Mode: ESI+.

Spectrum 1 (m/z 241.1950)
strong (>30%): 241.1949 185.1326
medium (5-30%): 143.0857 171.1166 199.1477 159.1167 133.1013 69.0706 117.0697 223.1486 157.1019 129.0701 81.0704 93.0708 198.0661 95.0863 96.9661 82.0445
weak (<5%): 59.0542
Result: The ion is C18H25+. Observed at 350 s.
Peaks:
  241.1949 C18H25+ precursor
  199.1477 C15H19+ (loss of C3H6)
  185.1326 C14H17+ (loss of C4H8)
  171.1166 C13H15+ (loss of C5H10)
  159.1167 C12H15+ (loss of C6H10)
  157.1019 C12H13+ (loss of C6H12)
  143.0857 C11H11+ (loss of C7H14)
  133.1013 C10H13+ (loss of C8H12)
  129.0701 C10H9+ (loss of C8H16)
  117.0697 C9H9+ (loss of C9H16)
  95.0863 C7H11+ (loss of C11H14)
  93.0708 C7H9+ (loss of C11H16)
  81.0704 C6H9+ (loss of C12H16)
  69.0706 C5H9+ (loss of C13H16)

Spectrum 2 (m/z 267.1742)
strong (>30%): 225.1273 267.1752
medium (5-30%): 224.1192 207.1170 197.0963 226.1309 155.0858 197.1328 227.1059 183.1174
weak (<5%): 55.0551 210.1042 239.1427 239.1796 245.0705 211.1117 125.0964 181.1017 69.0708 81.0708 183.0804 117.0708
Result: The ion is C19H23O+. Observed at 331 s.
Peaks:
  267.1752 C19H23O+ precursor
  239.1796 C18H23+ (loss of CO)
  239.1427 C17H19O+ (loss of C2H4)
  225.1273 C16H17O+ (loss of C3H6)
  224.1192 C16H16O+•
  211.1117 C15H15O+ (loss of C4H8)
  207.1170 C16H15+ (loss of C3H8O)
  197.1328 C15H17+ (loss of C4H6O)
  197.0963 C14H13O+ (loss of C5H10)
  183.1174 C14H15+ (loss of C5H8O)
  155.0858 C12H11+ (loss of C7H12O)
  125.0964 C8H13O+ (loss of C11H10)
  55.0551 C4H7+

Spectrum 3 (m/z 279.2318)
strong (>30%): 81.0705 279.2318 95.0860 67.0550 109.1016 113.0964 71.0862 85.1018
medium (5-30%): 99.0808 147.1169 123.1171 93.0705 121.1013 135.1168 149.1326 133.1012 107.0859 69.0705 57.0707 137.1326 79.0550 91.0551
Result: The ion is C18H31O2+. Observed at 333 s.
Peaks:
  279.2318 C18H31O2+ precursor
  149.1326 C11H17+ (loss of C7H14O2)
  147.1169 C11H15+ (loss of C7H16O2)
  137.1326 C10H17+ (loss of C8H14O2)
  135.1168 C10H15+ (loss of C8H16O2)
  133.1012 C10H13+ (loss of C8H18O2)
  123.1171 C9H15+ (loss of C9H16O2)
  121.1013 C9H13+ (loss of C9H18O2)
  113.0964 C7H13O+ (loss of C11H18O)
  109.1016 C8H13+ (loss of C10H18O2)
  107.0859 C8H11+ (loss of C10H20O2)
  99.0808 C6H11O+ (loss of C12H20O)
  95.0860 C7H11+ (loss of C11H20O2)
  93.0705 C7H9+ (loss of C11H22O2)
  91.0551 C7H7+ (loss of C11H24O2)
  85.1018 C6H13+ (loss of C12H18O2)
  81.0705 C6H9+ (loss of C12H22O2)
  79.0550 C6H7+
  71.0862 C5H11+
  69.0705 C5H9+
  67.0550 C5H7+
  57.0707 C4H9+

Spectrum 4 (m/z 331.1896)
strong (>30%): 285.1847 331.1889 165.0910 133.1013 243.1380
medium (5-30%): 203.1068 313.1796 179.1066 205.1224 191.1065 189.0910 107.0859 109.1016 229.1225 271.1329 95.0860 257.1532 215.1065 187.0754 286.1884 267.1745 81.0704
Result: Not annotated. Observed at 334 s.

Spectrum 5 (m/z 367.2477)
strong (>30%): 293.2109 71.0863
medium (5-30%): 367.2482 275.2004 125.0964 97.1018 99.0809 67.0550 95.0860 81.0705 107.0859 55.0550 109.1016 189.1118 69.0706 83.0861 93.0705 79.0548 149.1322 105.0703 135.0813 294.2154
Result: The ion is C21H35O5+. Observed at 337 s.
Peaks:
  367.2482 C21H35O5+ precursor
  293.2109 C18H29O3+ (loss of C3H6O2)
  275.2004 C18H27O2+ (loss of C3H8O3)
  189.1118 C9H17O4+ (loss of C12H18O)
  149.1322 C11H17+
  135.0813 C9H11O+
  125.0964 C8H13O+
  109.1016 C8H13+
  107.0859 C8H11+
  105.0703 C8H9+
  99.0809 C6H11O+
  97.1018 C7H13+
  95.0860 C7H11+
  93.0705 C7H9+
  83.0861 C6H11+
  81.0705 C6H9+
  79.0548 C6H7+
  71.0863 C5H11+
  69.0706 C5H9+
  67.0550 C5H7+
  55.0550 C4H7+

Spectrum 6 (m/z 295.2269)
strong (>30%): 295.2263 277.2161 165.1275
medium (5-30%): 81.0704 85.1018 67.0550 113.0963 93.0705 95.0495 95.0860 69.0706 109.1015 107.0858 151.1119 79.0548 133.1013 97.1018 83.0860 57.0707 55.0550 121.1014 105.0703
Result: Ion C18H31O3+, likely [M+H]+ of C18H30O3; structure open. Observed at 333 s.
Peaks:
  295.2263 C18H31O3+ precursor
  277.2161 C18H29O2+ (loss of H2O)
  165.1275 C11H17O+ (loss of C7H14O2)
  151.1119 C10H15O+ (loss of C8H16O2)
  133.1013 C10H13+ (loss of C8H18O3)
  121.1014 C9H13+ (loss of C9H18O3)
  113.0963 C7H13O+ (loss of C11H18O2)
  109.1015 C8H13+ (loss of C10H18O3)
  107.0858 C8H11+ (loss of C10H20O3)
  105.0703 C8H9+ (loss of C10H22O3)
  97.1018 C7H13+ (loss of C11H18O3)
  95.0860 C7H11+
  95.0495 C6H7O+
  93.0705 C7H9+
  85.1018 C6H13+
  83.0860 C6H11+
  81.0704 C6H9+
  79.0548 C6H7+
  69.0706 C5H9+
  67.0550 C5H7+
  57.0707 C4H9+
  55.0550 C4H7+

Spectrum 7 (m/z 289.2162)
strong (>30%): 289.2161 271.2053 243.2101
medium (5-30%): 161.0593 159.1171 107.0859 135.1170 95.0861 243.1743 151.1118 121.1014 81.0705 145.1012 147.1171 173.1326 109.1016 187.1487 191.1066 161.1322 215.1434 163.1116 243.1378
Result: The ion is C19H29O2+. Observed at 328 s.
Peaks:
  289.2161 C19H29O2+ precursor
  271.2053 C19H27O+ (loss of H2O)
  243.1743 C17H23O+ (loss of C2H6O)
  215.1434 C15H19O+ (loss of C4H10O)
  191.1066 C12H15O2+ (loss of C7H14)
  187.1487 C14H19+ (loss of C5H10O2)
  173.1326 C13H17+ (loss of C6H12O2)
  163.1116 C11H15O+ (loss of C8H14O)
  161.1322 C12H17+ (loss of C7H12O2)
  161.0593 C10H9O2+ (loss of C9H20)
  159.1171 C12H15+ (loss of C7H14O2)
  151.1118 C10H15O+ (loss of C9H14O)
  147.1171 C11H15+ (loss of C8H14O2)
  145.1012 C11H13+ (loss of C8H16O2)
  135.1170 C10H15+ (loss of C9H14O2)
  121.1014 C9H13+ (loss of C10H16O2)
  109.1016 C8H13+ (loss of C11H16O2)
  107.0859 C8H11+ (loss of C11H18O2)
  95.0861 C7H11+ (loss of C12H18O2)
  81.0705 C6H9+
Ranked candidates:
  CC1(C)CCC2=C1CCC1C2CCC2CC(=O)OCC21C as [M+H]+ 0.06
  16-alpha-hydroxyandrosterone, CC12CCC3C(CCC4CC(O)CCC43C)C1CC(O)C2=O as [M+H-H2O]+ 0.04
  other 0.90

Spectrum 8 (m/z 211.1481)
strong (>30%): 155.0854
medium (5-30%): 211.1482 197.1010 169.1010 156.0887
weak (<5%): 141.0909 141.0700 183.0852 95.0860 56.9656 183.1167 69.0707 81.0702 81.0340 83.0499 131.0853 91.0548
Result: The ion is C16H19+. Observed at 340 s.
Peaks:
  211.1482 C16H19+ precursor
  169.1010 C13H13+ (loss of C3H6)
  155.0854 C12H11+ (loss of C4H8)

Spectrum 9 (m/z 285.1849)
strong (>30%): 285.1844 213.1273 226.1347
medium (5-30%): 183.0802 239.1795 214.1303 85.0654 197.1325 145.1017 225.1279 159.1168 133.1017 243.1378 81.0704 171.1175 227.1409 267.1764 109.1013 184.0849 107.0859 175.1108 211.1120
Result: The ion is C19H25O2+. Observed at 357 s.
Peaks:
  285.1844 C19H25O2+ precursor
  243.1378 C16H19O2+ (loss of C3H6)
  239.1795 C18H23+ (loss of CH2O2)
  225.1279 C16H17O+ (loss of C3H8O)
  213.1273 C15H17O+ (loss of C4H8O)
  211.1120 C15H15O+ (loss of C4H10O)
  197.1325 C15H17+ (loss of C4H8O2)
  183.0802 C13H11O+ (loss of C6H14O)
  171.1175 C13H15+ (loss of C6H10O2)
  159.1168 C12H15+ (loss of C7H10O2)
  145.1017 C11H13+ (loss of C8H12O2)
  133.1017 C10H13+ (loss of C9H12O2)
  109.1013 C8H13+ (loss of C11H12O2)
  107.0859 C8H11+ (loss of C11H14O2)
  85.0654 C5H9O+
  81.0704 C6H9+

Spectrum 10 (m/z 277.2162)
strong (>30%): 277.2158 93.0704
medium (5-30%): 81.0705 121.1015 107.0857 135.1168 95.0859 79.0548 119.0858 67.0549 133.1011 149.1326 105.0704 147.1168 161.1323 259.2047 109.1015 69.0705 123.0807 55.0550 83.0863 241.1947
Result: The ion is C18H29O2+. Observed at 342 s.
Peaks:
  277.2158 C18H29O2+ precursor
  241.1947 C18H25+ (loss of 2 H2O)
  161.1323 C12H17+ (loss of C6H12O2)
  149.1326 C11H17+ (loss of C7H12O2)
  147.1168 C11H15+ (loss of C7H14O2)
  135.1168 C10H15+ (loss of C8H14O2)
  133.1011 C10H13+ (loss of C8H16O2)
  123.0807 C8H11O+ (loss of C10H18O)
  121.1015 C9H13+ (loss of C9H16O2)
  119.0858 C9H11+ (loss of C9H18O2)
  109.1015 C8H13+ (loss of C10H16O2)
  107.0857 C8H11+ (loss of C10H18O2)
  105.0704 C8H9+ (loss of C10H20O2)
  95.0859 C7H11+ (loss of C11H18O2)
  93.0704 C7H9+ (loss of C11H20O2)
  83.0863 C6H11+ (loss of C12H18O2)
  81.0705 C6H9+ (loss of C12H20O2)
  79.0548 C6H7+ (loss of C12H22O2)
  69.0705 C5H9+
  67.0549 C5H7+
  55.0550 C4H7+

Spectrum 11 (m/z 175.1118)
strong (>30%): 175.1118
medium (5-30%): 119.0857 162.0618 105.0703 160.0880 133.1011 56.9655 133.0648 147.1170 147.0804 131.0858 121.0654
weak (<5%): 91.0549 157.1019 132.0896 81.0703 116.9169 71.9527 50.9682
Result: The ion is C12H15O+. Observed at 362 s.
Peaks:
  175.1118 C12H15O+ precursor
  160.0880 C11H12O+•
  157.1019 C12H13+ (loss of H2O)
  147.1170 C11H15+ (loss of CO)
  147.0804 C10H11O+ (loss of C2H4)
  133.1011 C10H13+ (loss of C2H2O)
  133.0648 C9H9O+ (loss of C3H6)
  131.0858 C10H11+ (loss of C2H4O)
  121.0654 C8H9O+ (loss of C4H6)
  119.0857 C9H11+ (loss of C3H4O)
  105.0703 C8H9+ (loss of C4H6O)
  91.0549 C7H7+ (loss of C5H8O)
  81.0703 C6H9+ (loss of C6H6O)
Ranked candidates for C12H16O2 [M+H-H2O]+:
  Thymol acetate, CC(=O)Oc1cc(C)ccc1C(C)C 0.25
  other 0.75

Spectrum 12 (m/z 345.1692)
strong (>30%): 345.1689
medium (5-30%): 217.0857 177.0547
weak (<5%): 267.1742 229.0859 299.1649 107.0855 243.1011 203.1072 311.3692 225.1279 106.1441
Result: The ion is C20H25O5+. Observed at 333 s.
Peaks:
  345.1689 C20H25O5+ precursor
  299.1649 C19H23O3+ (loss of CH2O2)
  267.1742 C19H23O+ (loss of CH2O4)
  243.1011 C15H15O3+ (loss of C5H10O2)
  229.0859 C14H13O3+ (loss of C6H12O2)
  225.1279 C16H17O+ (loss of C4H8O4)
  217.0857 C13H13O3+ (loss of C7H12O2)
  203.1072 C13H15O2+ (loss of C7H10O3)
  177.0547 C10H9O3+ (loss of C10H16O2)
  107.0855 C8H11+

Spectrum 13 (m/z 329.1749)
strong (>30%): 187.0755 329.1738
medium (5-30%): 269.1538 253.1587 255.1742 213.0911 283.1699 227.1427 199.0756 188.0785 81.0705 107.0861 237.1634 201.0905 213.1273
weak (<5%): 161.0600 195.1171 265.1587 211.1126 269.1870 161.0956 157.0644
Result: The ion is C20H25O4+. May be an in-source fragment. Observed at 335 s.
Peaks:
  329.1738 C20H25O4+ precursor
  283.1699 C19H23O2+ (loss of CH2O2)
  269.1538 C18H21O2+ (loss of C2H4O2)
  265.1587 C19H21O+ (loss of CH2O2 + H2O)
  255.1742 C18H23O+ (loss of C2H2O3)
  253.1587 C18H21O+ (loss of C2H4O3)
  237.1634 C18H21+ (loss of C2H4O4)
  227.1427 C16H19O+ (loss of C4H6O3)
  213.1273 C15H17O+ (loss of C5H8O3)
  213.0911 C14H13O2+ (loss of C6H12O2)
  201.0905 C13H13O2+ (loss of C7H12O2)
  199.0756 C13H11O2+ (loss of C7H14O2)
  195.1171 C15H15+ (loss of C5H10O4)
  187.0755 C12H11O2+ (loss of C8H14O2)
  161.0600 C10H9O2+ (loss of C10H16O2)
  107.0861 C8H11+
  81.0705 C6H9+

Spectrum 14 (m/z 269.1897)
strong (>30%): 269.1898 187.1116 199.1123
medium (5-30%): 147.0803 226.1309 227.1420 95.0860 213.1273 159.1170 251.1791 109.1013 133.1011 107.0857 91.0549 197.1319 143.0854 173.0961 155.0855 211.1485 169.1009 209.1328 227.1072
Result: The ion is C19H25O+. May be an in-source fragment. Observed at 331 s.
Peaks:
  269.1898 C19H25O+ precursor
  251.1791 C19H23+ (loss of H2O)
  213.1273 C15H17O+ (loss of C4H8)
  211.1485 C16H19+ (loss of C3H6O)
  209.1328 C16H17+ (loss of C3H8O)
  199.1123 C14H15O+ (loss of C5H10)
  197.1319 C15H17+ (loss of C4H8O)
  187.1116 C13H15O+ (loss of C6H10)
  173.0961 C12H13O+ (loss of C7H12)
  169.1009 C13H13+ (loss of C6H12O)
  159.1170 C12H15+ (loss of C7H10O)
  155.0855 C12H11+ (loss of C7H14O)
  147.0803 C10H11O+ (loss of C9H14)
  143.0854 C11H11+ (loss of C8H14O)
  133.1011 C10H13+ (loss of C9H12O)
  109.1013 C8H13+ (loss of C11H12O)
  107.0857 C8H11+ (loss of C11H14O)
  95.0860 C7H11+ (loss of C12H14O)
  91.0549 C7H7+ (loss of C12H18O)

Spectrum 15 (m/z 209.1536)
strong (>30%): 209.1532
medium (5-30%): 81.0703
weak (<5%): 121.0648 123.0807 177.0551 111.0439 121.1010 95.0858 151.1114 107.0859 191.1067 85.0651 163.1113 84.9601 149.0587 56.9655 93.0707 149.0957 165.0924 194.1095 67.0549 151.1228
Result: The ion is C13H21O2+. Observed at 346 s.
Peaks:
  209.1532 C13H21O2+ precursor
  163.1113 C11H15O+ (loss of C2H6O)
  151.1114 C10H15O+ (loss of C3H6O)
  149.0957 C10H13O+ (loss of C3H8O)
  123.0807 C8H11O+ (loss of C5H10O)
  121.1010 C9H13+ (loss of C4H8O2)
  121.0648 C8H9O+ (loss of C5H12O)
  111.0439 C6H7O2+ (loss of C7H14)
  107.0859 C8H11+ (loss of C5H10O2)
  95.0858 C7H11+ (loss of C6H10O2)
  93.0707 C7H9+ (loss of C6H12O2)
  85.0651 C5H9O+ (loss of C8H12O)
  81.0703 C6H9+ (loss of C7H12O2)
  67.0549 C5H7+ (loss of C8H14O2)
Ranked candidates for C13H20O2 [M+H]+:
  CC(=O)C=CC12OC1(C)CCCC2(C)C 0.34
  CC1CC=C2C(C)(C)CC(=O)CC2(C)O1 0.04
  other 0.62

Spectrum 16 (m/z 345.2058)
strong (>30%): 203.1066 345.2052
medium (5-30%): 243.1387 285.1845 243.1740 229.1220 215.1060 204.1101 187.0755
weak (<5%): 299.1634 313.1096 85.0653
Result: Ion C21H29O4+, likely [M+H]+ of C21H28O4; structure open. Likely class: Prenol lipids. Observed at 341 s.
Peaks:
  345.2052 C21H29O4+ precursor
  243.1740 C17H23O+ (loss of C4H6O3)
  243.1387 C16H19O2+ (loss of C5H10O2)
  229.1220 C15H17O2+ (loss of C6H12O2)
  203.1066 C13H15O2+ (loss of C8H14O2)
  187.0755 C12H11O2+ (loss of C9H18O2)
Ranked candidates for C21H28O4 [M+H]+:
  COC(=O)C1(C)CCCC2(C)c3cc(O)c(C(C)C)cc3C(=O)CC12 0.13
  COC(=O)C1(C)CCCC2(C)c3cc(OC)c(C(C)=O)cc3CCC12 0.10
  COC(=O)C1(C)CCCC2(C)c3ccc(C(C)C)cc3OC(=O)CC12 0.05
  other 0.72

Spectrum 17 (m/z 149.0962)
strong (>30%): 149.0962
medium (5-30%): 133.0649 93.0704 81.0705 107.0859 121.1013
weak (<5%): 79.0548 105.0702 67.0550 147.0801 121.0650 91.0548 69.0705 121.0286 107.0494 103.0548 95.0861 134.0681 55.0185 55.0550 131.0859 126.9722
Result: The ion is C10H13O+. Observed at 337 s.
Peaks:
  149.0962 C10H13O+ precursor
  133.0649 C9H9O+ (loss of CH4)
  121.1013 C9H13+ (loss of CO)
  121.0650 C8H9O+ (loss of C2H4)
  107.0859 C8H11+ (loss of C2H2O)
  107.0494 C7H7O+ (loss of C3H6)
  105.0702 C8H9+ (loss of C2H4O)
  103.0548 C8H7+ (loss of C2H6O)
  95.0861 C7H11+ (loss of C3H2O)
  93.0704 C7H9+ (loss of C3H4O)
  91.0548 C7H7+ (loss of C3H6O)
  81.0705 C6H9+ (loss of C4H4O)
  79.0548 C6H7+ (loss of C4H6O)
  69.0705 C5H9+ (loss of C5H4O)
  67.0550 C5H7+ (loss of C5H6O)

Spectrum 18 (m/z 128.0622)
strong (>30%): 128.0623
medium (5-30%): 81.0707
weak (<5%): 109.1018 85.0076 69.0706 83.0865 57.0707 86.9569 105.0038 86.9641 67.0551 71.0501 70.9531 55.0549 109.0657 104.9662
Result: Unknown. Observed at 349 s.

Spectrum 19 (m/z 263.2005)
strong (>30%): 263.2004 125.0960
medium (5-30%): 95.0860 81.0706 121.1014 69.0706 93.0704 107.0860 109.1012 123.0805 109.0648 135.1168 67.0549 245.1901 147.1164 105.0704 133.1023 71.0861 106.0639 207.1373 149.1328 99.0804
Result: The ion is C17H27O2+. Observed at 348 s.
Peaks:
  263.2004 C17H27O2+ precursor
  245.1901 C17H25O+ (loss of H2O)
  149.1328 C11H17+ (loss of C6H10O2)
  147.1164 C11H15+ (loss of C6H12O2)
  135.1168 C10H15+ (loss of C7H12O2)
  133.1023 C10H13+ (loss of C7H14O2)
  125.0960 C8H13O+ (loss of C9H14O)
  123.0805 C8H11O+ (loss of C9H16O)
  121.1014 C9H13+ (loss of C8H14O2)
  109.1012 C8H13+ (loss of C9H14O2)
  109.0648 C7H9O+ (loss of C10H18O)
  107.0860 C8H11+ (loss of C9H16O2)
  105.0704 C8H9+ (loss of C9H18O2)
  99.0804 C6H11O+ (loss of C11H16O)
  95.0860 C7H11+ (loss of C10H16O2)
  93.0704 C7H9+ (loss of C10H18O2)
  81.0706 C6H9+ (loss of C11H18O2)
  71.0861 C5H11+ (loss of C12H16O2)
  69.0706 C5H9+ (loss of C12H18O2)
  67.0549 C5H7+ (loss of C12H20O2)

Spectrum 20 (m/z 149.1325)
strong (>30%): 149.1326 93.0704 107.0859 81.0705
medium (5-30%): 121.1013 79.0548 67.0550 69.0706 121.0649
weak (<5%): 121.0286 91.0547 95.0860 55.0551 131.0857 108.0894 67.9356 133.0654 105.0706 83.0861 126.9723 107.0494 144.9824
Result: The ion is C11H17+. Observed at 343 s.
Peaks:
  149.1326 C11H17+ precursor
  121.1013 C9H13+ (loss of C2H4)
  107.0859 C8H11+ (loss of C3H6)
  105.0706 C8H9+ (loss of C3H8)
  95.0860 C7H11+ (loss of C4H6)
  93.0704 C7H9+ (loss of C4H8)
  91.0547 C7H7+ (loss of C4H10)
  83.0861 C6H11+ (loss of C5H6)
  81.0705 C6H9+ (loss of C5H8)
  79.0548 C6H7+ (loss of C5H10)
  69.0706 C5H9+ (loss of C6H8)
  67.0550 C5H7+ (loss of C6H10)
  55.0551 C4H7+ (loss of C7H10)

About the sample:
MS platform: Q Exactive
Run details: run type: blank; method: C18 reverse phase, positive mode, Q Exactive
Project: ONR Primary - Stool and Plasma
